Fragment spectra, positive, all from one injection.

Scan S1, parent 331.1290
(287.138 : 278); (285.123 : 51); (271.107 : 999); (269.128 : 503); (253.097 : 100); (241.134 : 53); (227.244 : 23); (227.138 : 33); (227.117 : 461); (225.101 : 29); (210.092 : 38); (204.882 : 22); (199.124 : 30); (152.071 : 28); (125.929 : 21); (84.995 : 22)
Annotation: Ion C17H19N2O5+, likely [M+H]+ of C17H18N2O5; structure open. Confidence 0.92. RT = 35.3 min

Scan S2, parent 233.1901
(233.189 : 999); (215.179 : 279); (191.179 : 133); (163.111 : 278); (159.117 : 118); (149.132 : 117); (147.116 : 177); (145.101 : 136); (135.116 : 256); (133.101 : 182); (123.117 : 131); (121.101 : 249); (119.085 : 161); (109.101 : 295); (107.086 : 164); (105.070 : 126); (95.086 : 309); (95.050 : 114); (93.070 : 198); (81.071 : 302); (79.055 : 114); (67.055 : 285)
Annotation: The ion is C16H25O+. Confidence 1.00. RT = 33.3 min

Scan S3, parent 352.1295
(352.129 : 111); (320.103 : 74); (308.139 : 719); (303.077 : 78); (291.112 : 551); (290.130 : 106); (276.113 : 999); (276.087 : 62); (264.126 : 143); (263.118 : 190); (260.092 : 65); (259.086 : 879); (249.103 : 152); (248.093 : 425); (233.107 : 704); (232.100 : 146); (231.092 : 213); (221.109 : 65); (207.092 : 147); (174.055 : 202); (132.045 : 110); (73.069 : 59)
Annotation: The ion is C19H18N3O4+. Confidence 0.97. RT = 35.5 min

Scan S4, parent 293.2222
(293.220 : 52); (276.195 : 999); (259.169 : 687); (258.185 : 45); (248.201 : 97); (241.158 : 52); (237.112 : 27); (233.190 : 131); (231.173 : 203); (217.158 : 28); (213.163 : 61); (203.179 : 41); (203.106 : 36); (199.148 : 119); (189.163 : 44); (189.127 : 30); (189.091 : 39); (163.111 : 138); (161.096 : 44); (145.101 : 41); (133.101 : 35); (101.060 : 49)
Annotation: The ion is C17H29N2O2+. Confidence 0.99. RT = 32.8 min

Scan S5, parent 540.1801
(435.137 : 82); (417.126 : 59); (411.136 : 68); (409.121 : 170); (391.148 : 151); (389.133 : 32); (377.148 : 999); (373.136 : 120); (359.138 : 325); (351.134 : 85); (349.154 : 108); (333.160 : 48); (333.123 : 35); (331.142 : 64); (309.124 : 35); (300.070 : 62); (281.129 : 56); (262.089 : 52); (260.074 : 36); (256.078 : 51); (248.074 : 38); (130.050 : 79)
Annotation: Ion C27H30N3O7S+, likely [M+H]+ of C27H29N3O7S; structure open. Confidence 0.95. RT = 35.3 min

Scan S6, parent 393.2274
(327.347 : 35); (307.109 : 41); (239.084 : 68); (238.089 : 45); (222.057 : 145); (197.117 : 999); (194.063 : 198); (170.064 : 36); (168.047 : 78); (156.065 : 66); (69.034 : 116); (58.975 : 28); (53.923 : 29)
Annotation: Unknown. RT = 34.4 min

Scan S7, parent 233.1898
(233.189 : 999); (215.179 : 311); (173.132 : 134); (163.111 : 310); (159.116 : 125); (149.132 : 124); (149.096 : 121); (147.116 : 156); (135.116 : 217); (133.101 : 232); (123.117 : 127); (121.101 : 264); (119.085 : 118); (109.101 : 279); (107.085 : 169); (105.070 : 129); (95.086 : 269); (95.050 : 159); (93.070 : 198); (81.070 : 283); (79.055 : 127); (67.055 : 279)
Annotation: The ion is C16H25O+. Confidence 1.00. RT = 33.9 min

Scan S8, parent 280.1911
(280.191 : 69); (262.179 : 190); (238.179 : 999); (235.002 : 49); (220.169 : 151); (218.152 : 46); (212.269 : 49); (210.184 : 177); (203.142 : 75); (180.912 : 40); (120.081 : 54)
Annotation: Ion C16H26NO3+, likely [M+H]+ of C16H25NO3; structure open. Confidence 0.94. RT = 35.8 min

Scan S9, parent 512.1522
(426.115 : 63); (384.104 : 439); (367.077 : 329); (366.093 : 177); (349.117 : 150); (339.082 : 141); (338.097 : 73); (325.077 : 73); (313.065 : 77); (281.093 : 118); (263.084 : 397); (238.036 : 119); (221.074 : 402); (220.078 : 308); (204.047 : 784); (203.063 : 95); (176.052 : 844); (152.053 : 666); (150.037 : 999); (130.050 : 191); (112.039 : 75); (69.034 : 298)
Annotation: Ion C22H30N3O7S2+, likely [M+H]+ of C22H29N3O7S2; structure open. Confidence 0.93. RT = 35.3 min

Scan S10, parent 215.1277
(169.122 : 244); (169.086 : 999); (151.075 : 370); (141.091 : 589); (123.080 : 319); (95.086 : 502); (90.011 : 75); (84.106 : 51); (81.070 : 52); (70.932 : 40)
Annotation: Ion C11H19O4+, likely [M+H]+ of C11H18O4; structure open. Confidence 0.99. RT = 33.1 min

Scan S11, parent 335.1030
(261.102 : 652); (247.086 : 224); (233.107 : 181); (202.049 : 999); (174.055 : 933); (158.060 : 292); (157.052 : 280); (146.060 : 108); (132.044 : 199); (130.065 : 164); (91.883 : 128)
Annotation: Ion C19H15N2O4+, likely [M+H]+ of C19H14N2O4; structure open. Confidence 0.96. RT = 35.5 min.
Chance of each structure for C19H14N2O4 [M+H]+: 3-[2-(1H-indol-3-yloxy)-2-oxoethyl]indole-3-carboxylic acid, O=C(CC1(C(=O)O)C=Nc2ccccc21)Oc1c[nH]c2ccccc12 (0.05) | bis(1H-indol-3-yl) propanedioate, O=C(CC(=O)Oc1c[nH]c2ccccc12)Oc1c[nH]c2ccccc12 (0.05) | not listed (0.90)

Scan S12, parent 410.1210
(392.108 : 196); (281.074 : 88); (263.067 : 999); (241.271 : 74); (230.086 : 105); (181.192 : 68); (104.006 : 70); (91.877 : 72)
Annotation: Unknown. RT = 34.7 min

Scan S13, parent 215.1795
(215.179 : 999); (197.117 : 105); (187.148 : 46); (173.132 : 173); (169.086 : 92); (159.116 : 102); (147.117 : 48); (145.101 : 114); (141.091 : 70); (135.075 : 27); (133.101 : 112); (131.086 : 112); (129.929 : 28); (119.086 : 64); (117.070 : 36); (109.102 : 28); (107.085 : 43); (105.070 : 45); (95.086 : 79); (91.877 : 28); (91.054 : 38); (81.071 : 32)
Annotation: The ion is C16H23+. Confidence 0.99. RT = 33.4 min

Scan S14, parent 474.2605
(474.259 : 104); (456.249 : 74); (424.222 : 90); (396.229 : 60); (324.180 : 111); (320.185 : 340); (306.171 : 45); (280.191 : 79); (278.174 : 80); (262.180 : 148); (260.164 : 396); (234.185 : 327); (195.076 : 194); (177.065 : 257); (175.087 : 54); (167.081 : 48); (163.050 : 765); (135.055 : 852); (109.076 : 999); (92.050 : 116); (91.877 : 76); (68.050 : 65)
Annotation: Ion C25H36N3O6+, likely [M+H]+ of C25H35N3O6; structure open. Confidence 0.95. RT = 35.2 min

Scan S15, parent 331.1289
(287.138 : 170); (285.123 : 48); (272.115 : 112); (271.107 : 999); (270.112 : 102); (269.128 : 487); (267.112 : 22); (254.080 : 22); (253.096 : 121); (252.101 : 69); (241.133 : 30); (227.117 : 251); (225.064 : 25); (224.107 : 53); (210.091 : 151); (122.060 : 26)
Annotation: Ion C17H19N2O5+, likely [M+H]+ of C17H18N2O5; structure open. Confidence 0.94. RT = 33.1 min

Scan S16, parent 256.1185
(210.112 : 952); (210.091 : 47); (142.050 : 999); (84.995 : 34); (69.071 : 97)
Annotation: Ion C12H18NO5+, likely [M+H]+ of C12H17NO5; structure open. Confidence 0.98. RT = 34.9 min

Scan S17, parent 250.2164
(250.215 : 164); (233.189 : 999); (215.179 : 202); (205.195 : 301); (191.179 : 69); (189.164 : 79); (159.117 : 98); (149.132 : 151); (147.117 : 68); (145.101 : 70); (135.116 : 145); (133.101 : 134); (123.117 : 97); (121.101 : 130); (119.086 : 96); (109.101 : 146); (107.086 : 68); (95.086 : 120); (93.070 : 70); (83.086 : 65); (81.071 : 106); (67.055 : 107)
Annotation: The ion is C16H28NO+. Confidence 0.99. RT = 33.6 min

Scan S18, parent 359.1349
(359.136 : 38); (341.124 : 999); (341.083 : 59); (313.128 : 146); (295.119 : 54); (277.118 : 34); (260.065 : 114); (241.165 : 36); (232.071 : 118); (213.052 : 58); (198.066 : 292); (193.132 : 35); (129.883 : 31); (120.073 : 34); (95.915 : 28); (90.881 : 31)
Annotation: Ion C17H19N4O5+, likely [M+H]+ of C17H18N4O5; structure open. Confidence 0.97. RT = 33.2 min

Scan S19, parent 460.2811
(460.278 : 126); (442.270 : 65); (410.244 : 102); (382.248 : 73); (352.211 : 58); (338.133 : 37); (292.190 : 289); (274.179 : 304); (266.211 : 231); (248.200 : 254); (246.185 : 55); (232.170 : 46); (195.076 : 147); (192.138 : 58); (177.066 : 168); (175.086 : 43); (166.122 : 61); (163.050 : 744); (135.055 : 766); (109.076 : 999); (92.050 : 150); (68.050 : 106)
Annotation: The ion is C25H38N3O5+. Confidence 0.96. RT = 35.7 min

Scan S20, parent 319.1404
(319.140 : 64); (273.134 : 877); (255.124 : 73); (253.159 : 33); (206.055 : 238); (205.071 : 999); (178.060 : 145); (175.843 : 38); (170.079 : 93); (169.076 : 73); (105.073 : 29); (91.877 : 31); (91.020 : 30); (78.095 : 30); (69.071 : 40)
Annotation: Ion C15H19N4O4+, likely [M+H]+ of C15H18N4O4; structure open. Confidence 0.98. RT = 35.7 min.
Chance of each structure for C15H18N4O4 [M+H]+: CCC(C)C(NC(=O)c1ccc2nc(C)[nH]c(=O)c2n1)C(=O)O (in silico) (0.15) | not listed (0.85)

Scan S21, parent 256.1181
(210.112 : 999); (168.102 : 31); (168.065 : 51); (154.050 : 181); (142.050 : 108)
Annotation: Ion C12H18NO5+, likely [M+H]+ of C12H17NO5; structure open. Confidence 0.99. RT = 35.5 min

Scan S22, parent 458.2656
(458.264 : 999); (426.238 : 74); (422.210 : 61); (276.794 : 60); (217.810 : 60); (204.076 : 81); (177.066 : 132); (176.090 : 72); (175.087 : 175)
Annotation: No confident match or formula. RT = 36.1 min

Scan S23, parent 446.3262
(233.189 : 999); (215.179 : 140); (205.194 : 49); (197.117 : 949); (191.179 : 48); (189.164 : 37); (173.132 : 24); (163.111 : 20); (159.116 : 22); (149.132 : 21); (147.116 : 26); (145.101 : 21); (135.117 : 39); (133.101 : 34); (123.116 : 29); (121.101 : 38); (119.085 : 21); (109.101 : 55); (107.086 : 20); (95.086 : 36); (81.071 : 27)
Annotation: The ion is C27H44NO4+. Confidence 0.98. RT = 33.8 min

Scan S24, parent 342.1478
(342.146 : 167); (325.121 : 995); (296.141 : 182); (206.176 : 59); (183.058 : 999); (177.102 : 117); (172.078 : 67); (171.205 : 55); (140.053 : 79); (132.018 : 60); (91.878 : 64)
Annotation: Ion C15H24N3O4S+, likely [M+H]+ of C15H23N3O4S; structure open. Confidence 0.99. RT = 33.5 min

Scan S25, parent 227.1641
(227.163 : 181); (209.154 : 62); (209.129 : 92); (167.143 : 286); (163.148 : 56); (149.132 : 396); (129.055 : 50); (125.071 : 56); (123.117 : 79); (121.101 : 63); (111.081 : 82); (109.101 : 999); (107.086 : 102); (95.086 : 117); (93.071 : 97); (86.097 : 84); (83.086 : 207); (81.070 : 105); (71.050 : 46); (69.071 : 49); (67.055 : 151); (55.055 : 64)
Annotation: The ion is C13H23O3+. Confidence 1.00. RT = 33.1 min

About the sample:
Source: Streptomyces coelicolor
Instrument: Diones UltiMate 3000
Preparation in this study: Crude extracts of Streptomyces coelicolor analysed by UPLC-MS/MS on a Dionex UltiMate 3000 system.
Data set: Streptomyces data August 2019
